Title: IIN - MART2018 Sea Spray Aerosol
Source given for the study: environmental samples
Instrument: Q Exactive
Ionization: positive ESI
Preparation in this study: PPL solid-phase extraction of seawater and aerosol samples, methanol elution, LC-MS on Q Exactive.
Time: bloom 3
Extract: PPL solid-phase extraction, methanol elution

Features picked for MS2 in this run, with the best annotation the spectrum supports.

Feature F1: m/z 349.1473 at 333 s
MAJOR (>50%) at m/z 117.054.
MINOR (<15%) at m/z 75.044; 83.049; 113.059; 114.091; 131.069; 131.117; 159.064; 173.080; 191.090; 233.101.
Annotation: Tentative composition C15H25O9+.
Peaks:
233.101 C10H17O6+ loss of C5H8O3
191.090 C8H15O5+ loss of C7H10O4
173.080 C8H13O4+ loss of C7H12O5
159.064 C7H11O4+ loss of C8H14O5
131.069 C6H11O3+
117.054 C5H9O3+
113.059 C6H9O2+
83.049 C5H7O+
75.044 C3H7O2+

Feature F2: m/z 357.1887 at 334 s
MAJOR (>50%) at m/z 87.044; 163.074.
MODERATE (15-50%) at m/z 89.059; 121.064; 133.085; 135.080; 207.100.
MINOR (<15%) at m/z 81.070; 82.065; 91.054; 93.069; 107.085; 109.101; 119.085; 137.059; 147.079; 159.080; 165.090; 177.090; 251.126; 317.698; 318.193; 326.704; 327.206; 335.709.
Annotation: Composition C18H29O7+; not identified further. Another ion of the same compound would help confirm this.
Peaks:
251.126 C14H19O4+ loss of C4H10O3
207.100 C12H15O3+ loss of C6H14O4
177.090 C11H13O2+ loss of C7H16O5
165.090 C10H13O2+ loss of C8H16O5
163.074 C10H11O2+ loss of C8H18O5
159.080 C11H11O+ loss of C7H18O6
147.079 C10H11O+
137.059 C8H9O2+
135.080 C9H11O+
133.085 C6H13O3+
121.064 C8H9O+
119.085 C9H11+
109.101 C8H13+
107.085 C8H11+
93.069 C7H9+
91.054 C7H7+
89.059 C4H9O2+
87.044 C4H7O2+
81.070 C6H9+

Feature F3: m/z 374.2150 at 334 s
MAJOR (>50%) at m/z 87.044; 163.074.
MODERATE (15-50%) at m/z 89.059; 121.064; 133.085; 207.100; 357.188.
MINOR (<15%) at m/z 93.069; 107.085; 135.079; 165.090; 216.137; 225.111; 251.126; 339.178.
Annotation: Likely formula C18H28O7 ([M+NH4]+, ion C18H32NO7+).
Chance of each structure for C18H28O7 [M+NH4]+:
CC(=O)c1ccc(OCCOCCOCCOCCOCCO)cc1 (in silico) (0.09)
c1ccc2c(c1)OCCOCCOCCOCCOCCOCCO2 (0.04)
none of these (0.87)
Peaks:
357.188 C18H29O7+ loss of NH3
339.178 C18H27O6+ loss of H2O + NH3
225.111 C12H17O4+ loss of C6H15NO3
165.090 C10H13O2+
163.074 C10H11O2+
135.079 C9H11O+
133.085 C6H13O3+
121.064 C8H9O+
107.085 C8H11+
93.069 C7H9+
89.059 C4H9O2+
87.044 C4H7O2+

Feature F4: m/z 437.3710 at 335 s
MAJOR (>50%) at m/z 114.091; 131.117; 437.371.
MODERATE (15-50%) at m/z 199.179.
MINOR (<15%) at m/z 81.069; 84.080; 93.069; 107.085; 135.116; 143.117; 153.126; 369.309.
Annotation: Likely formula C26H48N2O3 ([M+H]+, ion C26H49N2O3+).
Peaks:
437.371 C26H49N2O3+ precursor
369.309 C21H41N2O3+ loss of C5H8
199.179 C11H23N2O+
153.126 C10H17O+
143.117 C7H15N2O+
135.116 C10H15+
131.117 C6H15N2O+
114.091 C6H12NO+
107.085 C8H11+
93.069 C7H9+
84.080 C5H10N+
81.069 C6H9+

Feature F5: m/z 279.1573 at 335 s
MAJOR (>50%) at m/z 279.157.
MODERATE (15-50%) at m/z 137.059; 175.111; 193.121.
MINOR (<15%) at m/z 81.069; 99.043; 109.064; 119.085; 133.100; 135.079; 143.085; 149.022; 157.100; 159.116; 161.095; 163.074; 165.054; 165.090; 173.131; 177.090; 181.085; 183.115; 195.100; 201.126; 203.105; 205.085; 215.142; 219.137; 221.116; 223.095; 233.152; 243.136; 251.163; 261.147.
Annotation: Composition C16H23O4+; not identified further.
Peaks:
279.157 C16H23O4+ precursor
261.147 C16H21O3+ loss of H2O
251.163 C15H23O3+ loss of CO
243.136 C16H19O2+ loss of 2 H2O
233.152 C15H21O2+ loss of CH2O2
223.095 C12H15O4+ loss of C4H8
221.116 C13H17O3+ loss of C3H6O
219.137 C14H19O2+ loss of C2H4O2
215.142 C15H19O+ loss of CH2O2 + H2O
205.085 C12H13O3+ loss of C4H10O
203.105 C13H15O2+ loss of C3H8O2
201.126 C14H17O+ loss of C2H6O3
195.100 C11H15O3+ loss of C5H8O
193.121 C12H17O2+ loss of C4H6O2
183.115 C14H15+ loss of C2H8O4
181.085 C10H13O3+ loss of C6H10O
177.090 C11H13O2+ loss of C5H10O2
175.111 C12H15O+ loss of C4H8O3
173.131 C13H17+ loss of C3H6O4
165.090 C10H13O2+ loss of C6H10O2
165.054 C9H9O3+ loss of C7H14O
163.074 C10H11O2+ loss of C6H12O2
161.095 C11H13O+ loss of C5H10O3
159.116 C12H15+ loss of C4H8O4
157.100 C12H13+ loss of C4H10O4
149.022 C8H5O3+ loss of C8H18O
143.085 C11H11+ loss of C5H12O4
137.059 C8H9O2+ loss of C8H14O2
135.079 C9H11O+ loss of C7H12O3
133.100 C10H13+ loss of C6H10O4
119.085 C9H11+ loss of C7H12O4
109.064 C7H9O+ loss of C9H14O3
99.043 C5H7O2+ loss of C11H16O2
81.069 C6H9+ loss of C10H14O4

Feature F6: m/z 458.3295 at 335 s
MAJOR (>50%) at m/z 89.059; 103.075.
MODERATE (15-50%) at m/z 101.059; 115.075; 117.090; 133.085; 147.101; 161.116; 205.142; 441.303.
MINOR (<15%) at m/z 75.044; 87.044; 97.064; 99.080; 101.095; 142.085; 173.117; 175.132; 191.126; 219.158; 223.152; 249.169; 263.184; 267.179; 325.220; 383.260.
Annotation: Likely formula C21H44O9 ([M+NH4]+, ion C21H48NO9+).
Peaks:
441.303 C21H45O9+ loss of NH3
383.260 C18H39O8+ loss of C3H9NO
325.220 C15H33O7+ loss of C6H15NO2
267.179 C12H27O6+ loss of C9H21NO3
249.169 C12H25O5+
223.152 C10H23O5+
219.158 C11H23O4+
205.142 C10H21O4+
191.126 C9H19O4+
175.132 C9H19O3+
173.117 C9H17O3+
161.116 C8H17O3+
147.101 C7H15O3+
133.085 C6H13O3+
117.090 C6H13O2+
115.075 C6H11O2+
103.075 C5H11O2+
101.095 C6H13O+
101.059 C5H9O2+
99.080 C6H11O+
97.064 C6H9O+
89.059 C4H9O2+
87.044 C4H7O2+
75.044 C3H7O2+

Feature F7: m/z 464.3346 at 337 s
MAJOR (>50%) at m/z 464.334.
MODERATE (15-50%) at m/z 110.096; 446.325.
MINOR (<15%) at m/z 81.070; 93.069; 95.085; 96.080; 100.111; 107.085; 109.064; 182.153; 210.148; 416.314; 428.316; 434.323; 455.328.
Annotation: Composition C27H46NO5+; not identified further.
Peaks:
464.334 C27H46NO5+ precursor
446.325 C27H44NO4+ loss of H2O
434.323 C26H44NO4+ loss of CH2O
416.314 C26H42NO3+ loss of CH4O2
210.148 C12H20NO2+
182.153 C11H20NO+
110.096 C7H12N+
109.064 C7H9O+
107.085 C8H11+
100.111 C6H14N+
96.080 C6H10N+
95.085 C7H11+
93.069 C7H9+
81.070 C6H9+

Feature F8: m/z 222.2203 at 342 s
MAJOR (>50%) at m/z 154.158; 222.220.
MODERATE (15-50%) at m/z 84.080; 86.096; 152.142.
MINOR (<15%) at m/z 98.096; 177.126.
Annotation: Composition C15H28N+; not identified further.
Chance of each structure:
CC(C)=CC[N+]1(CC=C(C)C)CCCCC1 as [M]+ (in silico) (0.13)
3-methyl-N,N-bis(3-methylbut-2-enyl)but-2-en-1-amine, CC(C)=CCN(CC=C(C)C)CC=C(C)C as [M+H]+ (0.07)
none of these (0.80)
Peaks:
222.220 C15H28N+ precursor
154.158 C10H20N+ loss of C5H8
152.142 C10H18N+ loss of C5H10
98.096 C6H12N+ loss of C9H16
86.096 C5H12N+ loss of C10H16
84.080 C5H10N+ loss of C10H18

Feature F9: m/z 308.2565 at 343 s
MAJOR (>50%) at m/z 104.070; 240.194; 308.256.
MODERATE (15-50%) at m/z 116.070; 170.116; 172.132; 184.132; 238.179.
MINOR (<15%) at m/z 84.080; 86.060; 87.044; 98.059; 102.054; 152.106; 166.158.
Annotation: Composition C19H34NO2+; not identified further.
Peaks:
308.256 C19H34NO2+ precursor
240.194 C14H26NO2+ loss of C5H8
238.179 C14H24NO2+ loss of C5H10
184.132 C10H18NO2+ loss of C9H16
172.132 C9H18NO2+ loss of C10H16
170.116 C9H16NO2+ loss of C10H18
166.158 C11H20N+ loss of C8H14O2
152.106 C9H14NO+ loss of C10H20O
116.070 C5H10NO2+ loss of C14H24
104.070 C4H10NO2+
102.054 C4H8NO2+
98.059 C5H8NO+
87.044 C4H7O2+
86.060 C4H8NO+
84.080 C5H10N+

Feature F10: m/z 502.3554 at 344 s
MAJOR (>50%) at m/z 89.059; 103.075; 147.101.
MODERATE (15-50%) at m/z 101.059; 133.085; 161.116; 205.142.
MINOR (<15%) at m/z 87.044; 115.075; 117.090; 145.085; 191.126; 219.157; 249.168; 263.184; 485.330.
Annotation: Likely formula C23H48O10 ([M+NH4]+, ion C23H52NO10+). Class: Organooxygen compounds.
Chance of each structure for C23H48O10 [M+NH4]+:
CCCCOCCOCCOCCOCCOCCOCCOCCOCCOCCOC (0.20)
none of these (0.80)
Peaks:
485.330 C23H49O10+ loss of NH3
263.184 C13H27O5+
249.168 C12H25O5+
219.157 C11H23O4+
205.142 C10H21O4+
191.126 C9H19O4+
161.116 C8H17O3+
147.101 C7H15O3+
145.085 C7H13O3+
133.085 C6H13O3+
117.090 C6H13O2+
115.075 C6H11O2+
103.075 C5H11O2+
101.059 C5H9O2+
89.059 C4H9O2+
87.044 C4H7O2+

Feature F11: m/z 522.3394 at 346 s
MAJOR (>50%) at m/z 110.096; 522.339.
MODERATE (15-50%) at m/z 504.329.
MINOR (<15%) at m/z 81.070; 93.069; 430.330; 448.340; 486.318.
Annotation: Composition C29H48NO7+; not identified further.
Peaks:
522.339 C29H48NO7+ precursor
504.329 C29H46NO6+ loss of H2O
486.318 C29H44NO5+ loss of 2 H2O
448.340 C27H46NO4+ loss of C2H2O3
430.330 C27H44NO3+ loss of C2H4O4
110.096 C7H12N+
93.069 C7H9+
81.070 C6H9+

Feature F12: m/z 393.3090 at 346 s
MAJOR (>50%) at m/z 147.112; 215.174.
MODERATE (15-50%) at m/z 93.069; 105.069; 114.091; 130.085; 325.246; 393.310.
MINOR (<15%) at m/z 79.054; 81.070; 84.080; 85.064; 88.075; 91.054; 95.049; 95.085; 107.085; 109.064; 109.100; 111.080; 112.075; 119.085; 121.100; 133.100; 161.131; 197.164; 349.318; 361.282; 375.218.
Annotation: Likely formula C23H40N2O3 ([M+H]+, ion C23H41N2O3+).
Peaks:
393.310 C23H41N2O3+ precursor
361.282 C22H37N2O2+ loss of CH4O
349.318 C22H41N2O+ loss of CO2
325.246 C18H33N2O3+ loss of C5H8
215.174 C11H23N2O2+ loss of C12H18O
197.164 C11H21N2O+ loss of C12H20O2
161.131 C12H17+
147.112 C6H15N2O2+
133.100 C10H13+
130.085 C6H12NO2+
121.100 C9H13+
119.085 C9H11+
114.091 C6H12NO+
112.075 C6H10NO+
111.080 C7H11O+
109.100 C8H13+
109.064 C7H9O+
107.085 C8H11+
105.069 C8H9+
95.085 C7H11+
95.049 C6H7O+
93.069 C7H9+
91.054 C7H7+
88.075 C4H10NO+
85.064 C5H9O+
84.080 C5H10N+
81.070 C6H9+
79.054 C6H7+

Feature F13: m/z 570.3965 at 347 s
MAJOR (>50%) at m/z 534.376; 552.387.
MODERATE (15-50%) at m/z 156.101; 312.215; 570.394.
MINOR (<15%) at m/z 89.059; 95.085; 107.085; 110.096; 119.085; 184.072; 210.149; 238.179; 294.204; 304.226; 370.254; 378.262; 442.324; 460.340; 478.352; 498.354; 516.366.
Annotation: Likely formula C31H55NO8 ([M+H]+, ion C31H56NO8+).
Peaks:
570.394 C31H56NO8+ precursor
552.387 C31H54NO7+ loss of H2O
534.376 C31H52NO6+ loss of 2 H2O
516.366 C31H50NO5+ loss of 3 H2O
498.354 C31H48NO4+ loss of H8O4
460.340 C28H46NO4+ loss of C3H10O4
378.262 C22H36NO4+ loss of C9H20O4
312.215 C17H30NO4+
294.204 C17H28NO3+
238.179 C14H24NO2+
156.101 C8H14NO2+
119.085 C9H11+
110.096 C7H12N+
107.085 C8H11+
95.085 C7H11+

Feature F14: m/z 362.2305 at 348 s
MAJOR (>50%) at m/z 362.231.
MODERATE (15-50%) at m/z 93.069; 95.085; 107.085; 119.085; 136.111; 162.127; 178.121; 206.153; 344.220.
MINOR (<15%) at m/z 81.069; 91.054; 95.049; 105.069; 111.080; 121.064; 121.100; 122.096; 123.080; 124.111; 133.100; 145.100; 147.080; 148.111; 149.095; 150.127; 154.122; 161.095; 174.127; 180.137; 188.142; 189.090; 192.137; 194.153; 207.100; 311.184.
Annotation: Likely formula C21H31NO4 ([M+H]+, ion C21H32NO4+).
Peaks:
362.231 C21H32NO4+ precursor
344.220 C21H30NO3+ loss of H2O
207.100 C12H15O3+ loss of C9H17NO
206.153 C13H20NO+ loss of C8H12O3
194.153 C12H20NO+ loss of C9H12O3
192.137 C12H18NO+ loss of C9H14O3
189.090 C12H13O2+ loss of C9H19NO2
188.142 C13H18N+ loss of C8H14O4
180.137 C11H18NO+ loss of C10H14O3
178.121 C11H16NO+ loss of C10H16O3
174.127 C12H16N+ loss of C9H16O4
162.127 C11H16N+
161.095 C11H13O+
154.122 C9H16NO+
150.127 C10H16N+
149.095 C10H13O+
148.111 C10H14N+
147.080 C10H11O+
145.100 C11H13+
136.111 C9H14N+
133.100 C10H13+
124.111 C8H14N+
123.080 C8H11O+
122.096 C8H12N+
121.100 C9H13+
121.064 C8H9O+
119.085 C9H11+
111.080 C7H11O+
107.085 C8H11+
105.069 C8H9+
95.085 C7H11+
95.049 C6H7O+
93.069 C7H9+
91.054 C7H7+
81.069 C6H9+

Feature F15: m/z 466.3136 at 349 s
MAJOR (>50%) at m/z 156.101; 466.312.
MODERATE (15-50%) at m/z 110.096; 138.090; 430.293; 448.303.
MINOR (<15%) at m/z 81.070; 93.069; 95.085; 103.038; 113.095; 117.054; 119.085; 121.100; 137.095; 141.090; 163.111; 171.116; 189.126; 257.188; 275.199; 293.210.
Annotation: Composition C26H44NO6+; not identified further.
Peaks:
466.312 C26H44NO6+ precursor
448.303 C26H42NO5+ loss of H2O
430.293 C26H40NO4+ loss of 2 H2O
293.210 C18H29O3+ loss of C8H15NO3
275.199 C18H27O2+ loss of C8H17NO4
257.188 C18H25O+
189.126 C13H17O+
171.116 C13H15+
163.111 C11H15O+
156.101 C8H14NO2+
141.090 C8H13O2+
138.090 C8H12NO+
137.095 C9H13O+
121.100 C9H13+
119.085 C9H11+
117.054 C5H9O3+
113.095 C7H13O+
110.096 C7H12N+
103.038 C4H7O3+
95.085 C7H11+
93.069 C7H9+
81.070 C6H9+

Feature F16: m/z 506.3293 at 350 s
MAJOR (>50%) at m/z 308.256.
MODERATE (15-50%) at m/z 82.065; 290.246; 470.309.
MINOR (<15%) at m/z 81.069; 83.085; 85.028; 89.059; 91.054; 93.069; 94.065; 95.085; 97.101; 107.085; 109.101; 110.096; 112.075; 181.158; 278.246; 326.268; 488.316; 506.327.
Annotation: Likely formula C25H47NO9 ([M+H]+, ion C25H48NO9+).
Peaks:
506.327 C25H48NO9+ precursor
470.309 C25H44NO7+ loss of 2 H2O
326.268 C19H36NO3+ loss of C6H12O6
308.256 C19H34NO2+ loss of C6H14O7
278.246 C18H32NO+
181.158 C12H21O+
112.075 C6H10NO+
110.096 C7H12N+
109.101 C8H13+
107.085 C8H11+
97.101 C7H13+
95.085 C7H11+
94.065 C6H8N+
93.069 C7H9+
91.054 C7H7+
89.059 C4H9O2+
85.028 C4H5O2+
83.085 C6H11+
82.065 C5H8N+
81.069 C6H9+

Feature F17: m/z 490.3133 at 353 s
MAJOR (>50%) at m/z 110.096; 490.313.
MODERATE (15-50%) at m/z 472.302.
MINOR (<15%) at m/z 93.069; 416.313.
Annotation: Composition C28H44NO6+; not identified further.
Peaks:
490.313 C28H44NO6+ precursor
472.302 C28H42NO5+ loss of H2O
416.313 C26H42NO3+ loss of C2H2O3
110.096 C7H12N+
93.069 C7H9+

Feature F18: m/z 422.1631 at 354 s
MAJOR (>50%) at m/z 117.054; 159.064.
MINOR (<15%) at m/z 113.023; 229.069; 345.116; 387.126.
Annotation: Likely formula C17H24O11 ([M+NH4]+, ion C17H28NO11+).
Peaks:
387.126 C17H23O10+ loss of H2O + NH3
345.116 C15H21O9+ loss of C2H7NO2
229.069 C10H13O6+ loss of C7H15NO5
159.064 C7H11O4+
117.054 C5H9O3+
113.023 C5H5O3+
